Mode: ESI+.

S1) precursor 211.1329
high (above 40% of base peak): 99.044 [C5H7O2+ (C7H12O lost)]; 133.101 [C10H13+ (C2H6O3 lost)]; 135.080 [C9H11O+ (C3H8O2 lost)]; 153.091 [C9H13O2+ (C3H6O lost)]; 193.122 [C12H17O2+ (H2O lost)]
mid (10-40%): 81.070 [C6H9+ (C6H10O3 lost)]; 93.070 [C7H9+ (C5H10O3 lost)]; 95.049 [C6H7O+ (C6H12O2 lost)]; 95.086 [C7H11+ (C5H8O3 lost)]; 105.070 [C8H9+ (C4H10O3 lost)]; 107.086 [C8H11+ (C4H8O3 lost)]; 109.065 [C7H9O+ (C5H10O2 lost)]; 111.080 [C7H11O+ (C5H8O2 lost)]; 119.086 [C9H11+ (C3H8O3 lost)]; 123.080 [C8H11O+ (C4H8O2 lost)]; 137.060 [C8H9O2+ (C4H10O lost)]; 147.117 [C11H15+ (CH2O2 + H2O lost)]; 151.076 [C9H11O2+ (C3H8O lost)]; 151.112 [C10H15O+ (C2H4O2 lost)]; 165.091 [C10H13O2+ (C2H6O lost)]; 175.112 [C12H15O+ (2 H2O lost)]; 211.132 [C12H19O3+ precursor]
Which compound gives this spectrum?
C12H19O3+; most likely C12H18O3 as [M+H]+. No structure assigned. RT = 264 s

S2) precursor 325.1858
high (above 40% of base peak): 81.070 [C6H9+]; 89.060 [C4H9O2+]; 99.081 [C6H11O+]; 125.060 [C7H9O2+]; 133.086 [C6H13O3+ (C8H16O5 lost)]; 263.128
mid (10-40%): 79.054 [C6H7+]; 87.044 [C4H7O2+]; 95.049 [C6H7O+]; 97.065 [C6H9O+]; 99.044 [C5H7O2+]; 103.039 [C4H7O3+]; 107.086 [C8H11+]; 109.065 [C7H9O+]; 123.081 [C8H11O+]; 143.107 [C8H15O2+ (C6H14O6 lost)]; 151.097 [C6H15O4+ (C8H14O4 lost)]; 157.086 [C8H13O3+ (C6H16O5 lost)]; 161.096 [C11H13O+ (C3H16O7 lost)]; 203.107; 245.117; 325.183 [C14H29O8+ precursor]
Annotation?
C14H29O8+; most likely C14H28O8 as [M+H]+. No structure assigned. RT = 265 s

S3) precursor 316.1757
high (above 40% of base peak): 99.044 [C5H7O2+]; 263.128 [C15H19O4+ (2 H2O + NH3 lost)]; 281.138 [C15H21O5+ (H2O + NH3 lost)]
mid (10-40%): 95.049 [C6H7O+]; 109.065 [C7H9O+]; 125.060 [C7H9O2+ (C8H17NO4 lost)]; 139.075 [C8H11O2+ (C7H15NO4 lost)]; 151.075 [C9H11O2+ (C6H15NO4 lost)]; 153.091 [C9H13O2+ (C6H13NO4 lost)]; 163.075 [C10H11O2+ (C5H15NO4 lost)]; 165.091 [C10H13O2+ (C5H13NO4 lost)]; 175.112 [C12H15O+ (C3H11NO5 lost)]; 181.086 [C10H13O3+ (C5H13NO3 lost)]; 183.102 [C10H15O3+ (C5H11NO3 lost)]; 203.107 [C13H15O2+ (C2H11NO4 lost)]; 207.102 [C12H15O3+ (C3H11NO3 lost)]; 217.123 [C14H17O2+ (CH9NO4 lost)]; 221.117 [C13H17O3+ (C2H9NO3 lost)]; 235.133 [C14H19O3+ (CH7NO3 lost)]; 245.117 [C15H17O3+ (H9NO3 lost)]; 281.103; 299.149 [C15H23O6+ (NH3 lost)]
Identity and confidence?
C15H26NO6+; most likely C15H22O6 as [M+NH4]+. No structure assigned. RT = 265 s

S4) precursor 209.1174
high (above 40% of base peak): 93.070 [C7H9+ (C5H8O3 lost)]; 107.086 [C8H11+ (C4H6O3 lost)]; 109.065 [C7H9O+ (C5H8O2 lost)]; 135.081 [C9H11O+ (C3H6O2 lost)]; 145.101 [C11H13+ (CH2O2 + H2O lost)]; 149.096 [C10H13O+ (C2H4O2 lost)]; 151.076 [C9H11O2+ (C3H6O lost)]; 163.076 [C10H11O2+ (C2H6O lost)]; 163.112 [C11H15O+ (CH2O2 lost)]; 191.070; 191.107 [C12H15O2+ (H2O lost)]; 209.117 [C12H17O3+ precursor]
mid (10-40%): 95.049 [C6H7O+ (C6H10O2 lost)]; 99.044 [C5H7O2+ (C7H10O lost)]; 105.070 [C8H9+ (C4H8O3 lost)]; 121.101 [C9H13+ (C3H4O3 lost)]; 123.080 [C8H11O+ (C4H6O2 lost)]; 131.086 [C10H11+ (C2H6O3 lost)]; 147.081 [C10H11O+ (C2H6O2 lost)]; 167.107 [C10H15O2+ (C2H2O lost)]; 173.096 [C12H13O+ (2 H2O lost)]; 194.076
What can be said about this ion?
Composition C12H17O3+; not identified further. RT = 265 s

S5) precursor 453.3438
high (above 40% of base peak): 435.333 [C24H43N4O3+ (H2O lost)]; 453.344 [C24H45N4O4+ precursor]
mid (10-40%): 96.081 [C6H10N+]; 114.091 [C6H12NO+]; 209.165 [C12H21N2O+]; 228.160 [C12H22NO3+]; 322.249 [C18H32N3O2+ (C6H13NO2 lost)]
low (below 10%): 83.049 [C5H7O+]; 95.049 [C6H7O+]; 99.044 [C5H7O2+]; 107.086 [C8H11+]; 109.065 [C7H9O+]; 113.107 [C6H13N2+]; 120.081 [C8H10N+]; 163.075; 226.192 [C12H24N3O+]; 227.176 [C12H23N2O2+]; 339.276; 340.259 [C18H34N3O3+ (C6H11NO lost)]; 417.156; 418.160; 435.172
What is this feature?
Composition C24H45N4O4+; not identified further. Likely class: Lactams. RT = 266 s

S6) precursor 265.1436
high (above 40% of base peak): 107.086 [C8H11+ (C7H10O4 lost)]; 131.070 [C6H11O3+ (C9H10O lost)]; 203.084
mid (10-40%): 79.054 [C6H7+ (C9H14O4 lost)]; 99.044 [C5H7O2+ (C10H14O2 lost)]; 109.065 [C7H9O+ (C8H12O3 lost)]; 113.060 [C6H9O2+ (C9H12O2 lost)]; 117.091 [C6H13O2+ (C9H8O2 lost)]; 123.081 [C8H11O+ (C7H10O3 lost)]; 125.096 [C8H13O+ (C7H8O3 lost)]; 131.007; 151.075 [C9H11O2+ (C6H10O2 lost)]; 159.117 [C12H15+ (C3H6O4 lost)]; 161.096 [C11H13O+ (C4H8O3 lost)]; 167.107 [C10H15O2+ (C5H6O2 lost)]; 187.112 [C13H15O+ (C2H6O3 lost)]; 189.049; 189.091 [C12H13O2+ (C3H8O2 lost)]; 205.122 [C13H17O2+ (C2H4O2 lost)]; 229.123 [C15H17O2+ (2 H2O lost)]; 247.132; 265.145 [C15H21O4+ precursor]
Annotation?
Composition C15H21O4+; not identified further. RT = 266 s

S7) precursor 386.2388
high (above 40% of base peak): 89.060 [C4H9O2+]; 127.075 [C7H11O2+]; 133.086 [C6H13O3+]; 157.086 [C8H13O3+]; 201.112 [C10H17O4+ (C6H19NO5 lost)]; 351.202 [C16H31O8+ (H2O + NH3 lost)]
mid (10-40%): 85.065 [C5H9O+]; 87.044 [C4H7O2+]; 113.060 [C6H9O2+]; 129.091 [C7H13O2+]; 175.097 [C8H15O4+]; 219.122; 263.150; 305.139; 333.134; 351.145
low (below 10%): 103.039 [C4H7O3+]; 245.139; 287.128; 351.107; 369.155; 369.212 [C16H33O9+ (NH3 lost)]
What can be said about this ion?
C16H36NO9+; most likely C16H32O9 as [M+NH4]+. No structure assigned. Likely class: Organooxygen compounds. RT = 266 s

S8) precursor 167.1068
high (above 40% of base peak): 107.085 [C8H11+ (C2H4O2 lost)]; 149.096 [C10H13O+ (H2O lost)]; 167.107 [C10H15O2+ precursor]
mid (10-40%): 81.070 [C6H9+ (C4H6O2 lost)]; 93.070 [C7H9+ (C3H6O2 lost)]; 109.065 [C7H9O+ (C3H6O lost)]; 121.101 [C9H13+ (CH2O2 lost)]
low (below 10%): 79.054 [C6H7+ (C4H8O2 lost)]; 91.054; 97.065 [C6H9O+ (C4H6O lost)]; 105.070 [C8H9+ (C2H6O2 lost)]; 127.075 [C7H11O2+ (C3H4 lost)]; 131.085 [C10H11+ (2 H2O lost)]
What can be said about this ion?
Composition C10H15O2+; not identified further. RT = 267 s

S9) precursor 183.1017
high (above 40% of base peak): 107.049 [C7H7O+ (C3H8O2 lost)]
mid (10-40%): 93.070 [C7H9+ (C3H6O3 lost)]; 95.049 [C6H7O+ (C4H8O2 lost)]; 95.086 [C7H11+ (C3H4O3 lost)]; 99.044 [C5H7O2+ (C5H8O lost)]; 119.086 [C9H11+ (CH2O2 + H2O lost)]; 123.080 [C8H11O+ (C2H4O2 lost)]; 125.060 [C7H9O2+ (C3H6O lost)]; 137.096 [C9H13O+ (CH2O2 lost)]; 147.081 [C10H11O+ (2 H2O lost)]; 165.091 [C10H13O2+ (H2O lost)]; 183.102 [C10H15O3+ precursor]
low (below 10%): 79.054 [C6H7+ (C4H8O3 lost)]; 81.070 [C6H9+ (C4H6O3 lost)]; 91.054; 97.065 [C6H9O+ (C4H6O2 lost)]; 105.070 [C8H9+ (C2H6O3 lost)]; 109.065; 109.101; 111.044 [C6H7O2+ (C4H8O lost)]; 113.060 [C6H9O2+ (C4H6O lost)]; 141.091
Identity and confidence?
Composition C10H15O3+; not identified further. RT = 267 s

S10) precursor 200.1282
high (above 40% of base peak): 107.049 [C7H7O+ (C3H11NO2 lost)]; 147.080 [C10H11O+ (2 H2O + NH3 lost)]; 165.091 [C10H13O2+ (H2O + NH3 lost)]
mid (10-40%): 95.049 [C6H7O+ (C4H11NO2 lost)]; 119.086 [C9H11+ (CH7NO3 lost)]; 183.102 [C10H15O3+ (NH3 lost)]
low (below 10%): 79.054; 81.070; 93.070 [C7H9+ (C3H9NO3 lost)]; 95.086; 105.070 [C8H9+ (C2H9NO3 lost)]; 123.080 [C8H11O+ (C2H7NO2 lost)]; 137.096 [C9H13O+ (CH5NO2 lost)]
Identity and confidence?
Composition C10H18NO3+; not identified further. RT = 267 s

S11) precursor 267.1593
high (above 40% of base peak): 99.044 [C5H7O2+ (C10H16O2 lost)]; 107.086 [C8H11+ (C7H12O4 lost)]; 109.065 [C7H9O+ (C8H14O3 lost)]; 123.080 [C8H11O+ (C7H12O3 lost)]; 125.060 [C7H9O2+ (C8H14O2 lost)]; 145.101 [C11H13+ (C4H10O4 lost)]; 149.096 [C10H13O+ (C5H10O3 lost)]; 173.096 [C12H13O+ (C3H10O3 lost)]; 189.127 [C13H17O+ (C2H6O3 lost)]; 191.107 [C12H15O2+ (C3H8O2 lost)]; 231.138 [C15H19O2+ (2 H2O lost)]; 249.149 [C15H21O3+ (H2O lost)]
mid (10-40%): 95.049 [C6H7O+ (C9H16O3 lost)]; 97.065 [C6H9O+ (C9H14O3 lost)]; 131.086 [C10H11+ (C5H12O4 lost)]; 135.080 [C9H11O+ (C6H12O3 lost)]; 159.117 [C12H15+ (C3H8O4 lost)]; 161.096 [C11H13O+ (C4H10O3 lost)]; 171.117; 177.128 [C12H17O+ (C3H6O3 lost)]; 205.122 [C13H17O2+ (C2H6O2 lost)]; 213.127 [C15H17O+ (3 H2O lost)]
Identity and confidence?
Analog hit: artemisinin | CC1CCC2C(C)C(=O)OC3OC4(C)CCC1C32OO4 | [M+H-H2O]+ | delta +2.0157 | +H2. That gives C15H23O4+. The scaffold is a hypothesis. RT = 268 s

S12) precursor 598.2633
high (above 40% of base peak): 120.081 [C8H10N+]
mid (10-40%): 166.086 [C9H12NO2+]; 177.102 [C10H13N2O+]; 205.098 [C11H13N2O2+]; 217.098 [C12H13N2O2+]; 319.141 [C15H19N4O4+]
low (below 10%): 115.050 [C4H7N2O2+]; 132.081 [C9H10N+]; 189.102 [C11H13N2O+]; 201.098 [C7H13N4O3+]; 223.108 [C11H15N2O3+]; 229.094 [C8H13N4O4+]; 262.119 [C13H16N3O3+]; 274.119 [C14H16N3O3+]; 279.150 [C18H19N2O+]; 280.129 [C13H18N3O4+]; 291.146 [C14H19N4O3+]; 348.168 [C16H22N5O4+]; 376.163; 394.173 [C17H24N5O6+]; 438.213; 598.264 [C28H36N7O8+ precursor]
What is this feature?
C28H36N7O8+; most likely C28H35N7O8 as [M+H]+. No structure assigned. Likely class: Polypeptides. RT = 268 s

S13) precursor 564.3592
high (above 40% of base peak): 89.060 [C4H9O2+ from *CCOCCO]; 133.086 [C6H13O3+ from *CCOCCOCCO]
mid (10-40%): 87.044 [C4H7O2+]; 177.112 [C8H17O4+ from *CCOCCOCCOCCO]
low (below 10%): 131.070 [C6H11O3+]; 175.097 [C8H15O4+]; 221.138 [C10H21O5+ from *CCOCCOCCOCCOCCO]; 547.332 [C24H51O13+ (NH3 lost)]
Best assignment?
C24H50O13, seen as [M+NH4]+. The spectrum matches dodecaethylene glycol, OCCOCCOCCOCCOCCOCCOCCOCCOCCOCCOCCOCCO (MSI level 2). (Organic oxygen compounds / Organooxygen compounds). RT = 269 s

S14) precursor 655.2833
high (above 40% of base peak): 120.081 [C8H10N+]
mid (10-40%): 166.087 [C9H12NO2+]; 177.102 [C10H13N2O+]; 217.098 [C12H13N2O2+]; 223.108 [C11H15N2O3+]; 274.119 [C14H16N3O3+]
low (below 10%): 115.050 [C4H7N2O2+]; 172.072 [C6H10N3O3+]; 184.072 [C7H10N3O3+]; 189.102 [C11H13N2O+]; 201.098 [C7H13N4O3+]; 205.097 [C11H13N2O2+]; 229.094; 262.119 [C13H16N3O3+]; 291.145 [C14H19N4O3+]; 319.140 [C15H19N4O4+]; 331.141; 348.167 [C16H22N5O4+]; 376.160 [C16H26NO9+]; 415.172; 472.194 [C21H26N7O6+ (C9H13NO3 lost)]; 655.284 [C30H39N8O9+ precursor]
Which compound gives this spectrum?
C30H39N8O9+; most likely C30H38N8O9 as [M+H]+. No structure assigned. Likely class: Polypeptides. RT = 270 s

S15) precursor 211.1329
high (above 40% of base peak): 93.070 [C7H9+ (C5H10O3 lost)]; 99.044 [C5H7O2+ (C7H12O lost)]; 109.065 [C7H9O+ (C5H10O2 lost)]; 133.101 [C10H13+ (C2H6O3 lost)]; 135.081 [C9H11O+ (C3H8O2 lost)]; 151.112 [C10H15O+ (C2H4O2 lost)]; 153.091 [C9H13O2+ (C3H6O lost)]; 175.112 [C12H15O+ (2 H2O lost)]; 193.122 [C12H17O2+ (H2O lost)]
mid (10-40%): 95.049 [C6H7O+ (C6H12O2 lost)]; 95.086 [C7H11+ (C5H8O3 lost)]; 105.070 [C8H9+ (C4H10O3 lost)]; 107.086 [C8H11+ (C4H8O3 lost)]; 109.101 [C8H13+ (C4H6O3 lost)]; 111.080 [C7H11O+ (C5H8O2 lost)]; 119.086 [C9H11+ (C3H8O3 lost)]; 123.080 [C8H11O+ (C4H8O2 lost)]; 147.117 [C11H15+ (CH2O2 + H2O lost)]; 151.076 [C9H11O2+ (C3H8O lost)]; 165.091 [C10H13O2+ (C2H6O lost)]; 193.086; 211.133 [C12H19O3+ precursor]
Annotation?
C12H19O3+; most likely C12H18O3 as [M+H]+. No structure assigned. RT = 271 s

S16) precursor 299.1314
high (above 40% of base peak): 93.070 [C7H9+]; 99.044 [C5H7O2+]; 125.042 [C7H9S+ (C8H14O4 lost)]; 133.101 [C10H13+ (C5H10O4S lost)]; 151.112 [C10H15O+ (C5H8O3S lost)]; 165.073 [C10H13S+ (C5H10O4 lost)]; 299.132 [C15H23O4S+ precursor]
mid (10-40%): 81.070 [C6H9+]; 85.065 [C5H9O+]; 95.049 [C6H7O+]; 95.086 [C7H11+]; 105.070 [C8H9+ (C7H14O4S lost)]; 107.086 [C8H11+ (C7H12O4S lost)]; 109.065 [C7H9O+ (C8H14O3S lost)]; 119.086 [C9H11+ (C6H12O4S lost)]; 121.065 [C8H9O+ (C7H14O3S lost)]; 131.086 [C10H11+ (C5H12O4S lost)]; 145.101 [C11H13+ (C4H10O4S lost)]; 149.096 [C10H13O+ (C5H10O3S lost)]; 165.091 [C10H13O2+ (C5H10O2S lost)]; 183.084 [C10H15OS+ (C5H8O3 lost)]; 263.128 [C15H19O4+ (H4S lost)]
Which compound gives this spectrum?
Composition C15H23O4S+; not identified further. RT = 272 s

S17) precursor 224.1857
high (above 40% of base peak): 117.091 [C6H13O2+ (C4H13NO2 lost)]; 131.107 [C7H15O2+ (C3H11NO2 lost)]; 207.159 [C10H23O4+ (NH3 lost)]
low (below 10%): 91.075; 99.080 [C6H11O+ (C4H15NO3 lost)]; 115.075; 175.133 [C9H19O3+ (CH7NO lost)]; 189.149 [C10H21O3+ (H2O + NH3 lost)]
Which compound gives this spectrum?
C10H26NO4+; most likely C10H22O4 as [M+NH4]+. No structure assigned. Likely class: Organooxygen compounds. RT = 272 s.
Chance of each structure for C10H22O4 [M+NH4]+: COCC(C)OCC(C)OCC(C)O 0.08; 3-[3-(3-methoxypropoxy)propoxy]propan-1-ol, COCCCOCCCOCCCO 0.07; 1-[1-(2-methoxypropoxy)propan-2-yloxy]propan-2-ol, COC(C)COCC(C)OCC(C)O 0.07; 1-[2-(2-methoxypropoxy)propoxy]propan-2-ol, COC(C)COC(C)COCC(C)O 0.03; not listed 0.75

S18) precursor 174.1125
high (above 40% of base peak): 130.123 [C7H16NO+ (CO2 lost)]; 174.113 [C8H16NO3+ precursor]
mid (10-40%): 112.112 [C7H14N+ (CH2O3 lost)]; 118.123 [C6H16NO+ (C2O2 lost)]
low (below 10%): 84.081 [C5H10N+ (C3H6O3 lost)]; 95.086 [C7H11+ (CH5NO3 lost)]; 97.065 [C6H9O+ (C2H7NO2 lost)]; 100.112 [C6H14N+ (C2H2O3 lost)]; 111.080; 114.128; 139.076 [C8H11O2+ (H2O + NH3 lost)]; 156.138; 156.175
Identity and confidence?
Composition C8H16NO3+; not identified further. May be an in-source fragment. RT = 272 s

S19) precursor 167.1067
high (above 40% of base peak): 107.085 [C8H11+ (C2H4O2 lost)]; 149.096 [C10H13O+ (H2O lost)]; 167.107 [C10H15O2+ precursor]
mid (10-40%): 81.070 [C6H9+ (C4H6O2 lost)]; 93.070 [C7H9+ (C3H6O2 lost)]; 109.065 [C7H9O+ (C3H6O lost)]; 121.101 [C9H13+ (CH2O2 lost)]
low (below 10%): 79.054 [C6H7+ (C4H8O2 lost)]; 91.054; 97.065 [C6H9O+ (C4H6O lost)]; 105.070 [C8H9+ (C2H6O2 lost)]; 127.075 [C7H11O2+ (C3H4 lost)]; 131.085 [C10H11+ (2 H2O lost)]
Best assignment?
Composition C10H15O2+; not identified further. May be an in-source fragment. RT = 273 s

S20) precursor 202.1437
high (above 40% of base peak): 167.107 [C10H15O2+ (H2O + NH3 lost)]
mid (10-40%): 107.085 [C8H11+ (C2H9NO3 lost)]; 121.101 [C9H13+ (CH7NO3 lost)]; 149.096 [C10H13O+ (2 H2O + NH3 lost)]; 185.117 [C10H17O3+ (NH3 lost)]
low (below 10%): 93.070; 95.085; 105.070; 109.065 [C7H9O+ (C3H11NO2 lost)]; 131.085; 139.112 [C9H15O+ (CH5NO2 lost)]
Best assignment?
C10H20NO3+; most likely C10H16O3 as [M+NH4]+. No structure assigned. Likely class: Lactones. RT = 273 s.
Chance of each structure for C10H16O3 [M+NH4]+: CC(=O)CCCCC1CCC(=O)O1 (in silico) 0.17; CC(=O)CCC1CC(=O)OC1(C)C 0.03; 6,6-dimethyl-5-(2-oxopropyl)oxan-2-one, CC(=O)CC1CCC(=O)OC1(C)C 0.03; not listed 0.77

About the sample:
Source given for the study: environmental samples
Instrument: Q Exactive
Study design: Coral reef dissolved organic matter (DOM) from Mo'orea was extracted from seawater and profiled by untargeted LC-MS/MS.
Method: Q Exactive LC-MS/MS, PPL extract
Setting: coral reef, Mo'orea
Material: seawater DOM (PPL extract)
Project: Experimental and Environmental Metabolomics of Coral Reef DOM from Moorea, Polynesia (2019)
